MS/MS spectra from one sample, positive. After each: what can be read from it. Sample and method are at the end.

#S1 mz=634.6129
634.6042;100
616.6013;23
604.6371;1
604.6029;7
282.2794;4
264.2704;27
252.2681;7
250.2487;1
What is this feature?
ceramide; Cer 18:1;O2/23:1; C41H79NO3; [M+H]+. It comes off at 7.9 min.

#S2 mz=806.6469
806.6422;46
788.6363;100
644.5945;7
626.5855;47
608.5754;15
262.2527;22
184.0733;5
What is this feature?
Ion C48H88NO8+, likely [M+H]+ of C48H87NO8; structure open. Class: Sphingolipids. (p = 0.99). It comes off at 7.0 min.

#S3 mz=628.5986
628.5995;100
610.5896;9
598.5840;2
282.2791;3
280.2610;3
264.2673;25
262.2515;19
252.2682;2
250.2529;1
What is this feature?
Ion formula C42H78NO2+; adduct and structure open. Class: Sphingolipids. (p = 0.99). It comes off at 7.5 min.

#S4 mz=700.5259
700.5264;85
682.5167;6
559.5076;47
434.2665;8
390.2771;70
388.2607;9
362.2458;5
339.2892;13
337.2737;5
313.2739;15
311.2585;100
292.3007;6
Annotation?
Ion C39H75NO7P+, likely [M+H]+ of C39H74NO7P; structure open. Class: Glycerophospholipids. (p = 0.95). It comes off at 6.7 min.

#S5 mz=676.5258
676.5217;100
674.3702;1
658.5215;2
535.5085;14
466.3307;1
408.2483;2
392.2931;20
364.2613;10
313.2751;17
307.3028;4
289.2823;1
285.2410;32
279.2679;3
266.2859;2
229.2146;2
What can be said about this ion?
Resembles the [M+H]+ spectrum of PE O-36:2 (m/z 730.5745); the precursor differs by -C4H6. Ion C37H75NO7P+, neutral C37H74NO7P. Treat the relationship as a lead only. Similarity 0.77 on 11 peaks. It comes off at 7.1 min.

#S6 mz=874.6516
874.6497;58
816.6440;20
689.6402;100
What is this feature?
Ion C48H93NO10P+, likely [M+H]+ of C48H92NO10P; structure open. Class: Glycerophospholipids. (p = 1.00). It comes off at 7.9 min.

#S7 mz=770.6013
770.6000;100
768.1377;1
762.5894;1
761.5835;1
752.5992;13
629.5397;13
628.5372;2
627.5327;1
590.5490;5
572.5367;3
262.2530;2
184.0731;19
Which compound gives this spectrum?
Lipid: PC O-36:3 (C44H84NO7P, [M+H]+). It comes off at 6.9 min.

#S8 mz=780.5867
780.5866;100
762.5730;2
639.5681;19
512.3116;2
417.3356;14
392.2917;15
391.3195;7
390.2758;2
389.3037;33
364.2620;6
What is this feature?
Ion C45H83NO7P+, likely [M+H]+ of C45H82NO7P; structure open. Class: Glycerophospholipids. (p = 0.99). It comes off at 7.6 min.

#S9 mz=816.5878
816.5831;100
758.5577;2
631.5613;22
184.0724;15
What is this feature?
[M+H]+ of PC O-40:8, C48H82NO7P (rule-based lipid annotation). It comes off at 6.7 min.

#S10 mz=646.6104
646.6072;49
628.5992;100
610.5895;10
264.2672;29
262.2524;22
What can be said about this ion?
Ion formula C42H80NO3+; adduct and structure open. Class: Sphingolipids. (p = 0.99). It comes off at 7.5 min.

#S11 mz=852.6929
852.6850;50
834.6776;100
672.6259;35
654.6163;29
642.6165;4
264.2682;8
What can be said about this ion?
Ion C50H94NO9+, likely [M+H]+ of C50H93NO9; structure open. Class: Sphingolipids. (p = 0.97). It comes off at 7.8 min.

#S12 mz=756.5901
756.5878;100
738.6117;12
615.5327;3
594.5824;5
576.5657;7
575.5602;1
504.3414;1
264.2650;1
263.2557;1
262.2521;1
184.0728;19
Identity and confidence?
Tentative composition C43H83NO7P+. (p = 0.54). It comes off at 6.9 min.

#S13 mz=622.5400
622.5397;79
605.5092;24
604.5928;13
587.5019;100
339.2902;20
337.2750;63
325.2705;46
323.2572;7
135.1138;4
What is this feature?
Tentative composition C38H72NO5+. It comes off at 7.4 min.

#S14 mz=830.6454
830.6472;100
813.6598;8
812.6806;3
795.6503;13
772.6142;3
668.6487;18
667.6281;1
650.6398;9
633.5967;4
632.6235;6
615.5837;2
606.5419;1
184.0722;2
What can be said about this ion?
Lipid HexCer 42:3;O2 (C48H89NO8, [M+Na]+); chains and positions are not fixed. This ion alone may not settle the call. (p = 0.91). It comes off at 7.5 min.

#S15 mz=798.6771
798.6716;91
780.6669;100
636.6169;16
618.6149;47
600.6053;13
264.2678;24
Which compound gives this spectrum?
Formula C47H91NO8 ([M+H]+), rings plus double bonds: 3. No structure assigned. It comes off at 8.0 min.

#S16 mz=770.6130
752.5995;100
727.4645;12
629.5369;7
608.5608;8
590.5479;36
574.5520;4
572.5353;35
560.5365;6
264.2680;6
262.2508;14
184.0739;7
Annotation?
Ion C44H84NO9+, likely [M+H]+ of C44H83NO9; structure open. Class: Sphingolipids. (p = 0.93). It comes off at 6.6 min.

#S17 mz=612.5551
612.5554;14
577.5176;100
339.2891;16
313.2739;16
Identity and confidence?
Ion C37H74NO5+, likely [M+NH4]+ of C37H70O5; structure open. (p = 0.97). It comes off at 8.0 min.

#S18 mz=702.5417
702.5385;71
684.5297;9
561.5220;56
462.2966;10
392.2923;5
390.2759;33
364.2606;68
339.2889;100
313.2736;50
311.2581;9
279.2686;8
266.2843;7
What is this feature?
Ion formula C39H77NO7P+; adduct and structure open. Class: Glycerophospholipids. (p = 1.00). It comes off at 7.1 min.

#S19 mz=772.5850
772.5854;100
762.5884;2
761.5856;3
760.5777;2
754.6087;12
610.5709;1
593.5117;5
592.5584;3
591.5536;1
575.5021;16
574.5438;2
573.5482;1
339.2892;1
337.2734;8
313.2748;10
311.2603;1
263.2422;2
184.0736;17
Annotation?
Precursor ion composition C43H83NO8P+; no structure assigned. It comes off at 6.7 min.

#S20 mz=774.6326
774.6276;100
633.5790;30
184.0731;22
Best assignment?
ether phosphatidylcholine; PC O-36:1; C44H88NO7P; [M+H]+. It comes off at 7.9 min.

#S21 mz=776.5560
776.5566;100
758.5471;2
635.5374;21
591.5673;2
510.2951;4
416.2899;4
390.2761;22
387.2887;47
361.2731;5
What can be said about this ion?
Ion C45H79NO7P+, likely [M+H]+ of C45H78NO7P; structure open. Class: Glycerophospholipids. (p = 0.99). It comes off at 6.9 min.

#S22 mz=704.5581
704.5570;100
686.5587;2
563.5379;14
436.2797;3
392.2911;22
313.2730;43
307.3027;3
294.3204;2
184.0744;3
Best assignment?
Ion formula C39H79NO7P+; adduct and structure open. Class: Glycerophospholipids. (p = 1.00). It comes off at 7.7 min.

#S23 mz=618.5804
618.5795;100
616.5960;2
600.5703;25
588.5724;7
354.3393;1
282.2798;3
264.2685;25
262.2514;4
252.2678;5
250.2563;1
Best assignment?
Fragments are those of a ceramide. Mass fits Cer 18:1;O2/22:2, C40H75NO3, as [M+H]+. It comes off at 7.2 min.

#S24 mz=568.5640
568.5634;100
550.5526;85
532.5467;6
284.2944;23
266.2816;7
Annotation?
Cer 36:0;O2, C36H73NO3, [M+H]+ (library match). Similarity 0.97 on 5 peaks. It comes off at 7.0 min.

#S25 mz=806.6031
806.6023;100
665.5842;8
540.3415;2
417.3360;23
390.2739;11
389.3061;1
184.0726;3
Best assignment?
Ion formula C47H85NO7P+; adduct and structure open. Class: Glycerophospholipids. (p = 0.99). It comes off at 7.7 min.

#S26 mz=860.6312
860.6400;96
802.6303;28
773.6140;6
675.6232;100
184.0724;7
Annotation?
Fragments are those of a phosphatidylserine. Mass fits PS 41:1, C47H90NO10P, as [M+H]+. Sum composition; the individual chains are not resolved. It comes off at 7.7 min.

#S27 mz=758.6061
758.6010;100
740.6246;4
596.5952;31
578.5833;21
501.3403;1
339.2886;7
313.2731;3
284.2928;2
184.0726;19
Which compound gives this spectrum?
The ion is best explained as C43H85NO7P+. It comes off at 7.4 min.

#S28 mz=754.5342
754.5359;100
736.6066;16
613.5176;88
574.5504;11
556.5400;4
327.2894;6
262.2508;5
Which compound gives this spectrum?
Fragments are those of a phosphatidylethanolamine. Mass fits PE 37:4, C42H76NO8P, as [M+H]+. It comes off at 6.7 min.

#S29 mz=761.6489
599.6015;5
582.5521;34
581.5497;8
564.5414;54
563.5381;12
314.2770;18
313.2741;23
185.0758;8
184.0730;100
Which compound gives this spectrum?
[M+H]+ of SM 38:0;O2, C43H89N2O6P (rule-based lipid annotation). It comes off at 7.5 min.

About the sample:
Organism: Mus musculus
Sample metadata: genotype: db/db; enos background: +/+; material: sciatic nerve; health: diabetic
Study: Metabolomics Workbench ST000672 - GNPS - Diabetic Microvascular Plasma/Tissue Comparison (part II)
Tags: Metabolomics Workbench, ST000672, MS analysis
MassIVE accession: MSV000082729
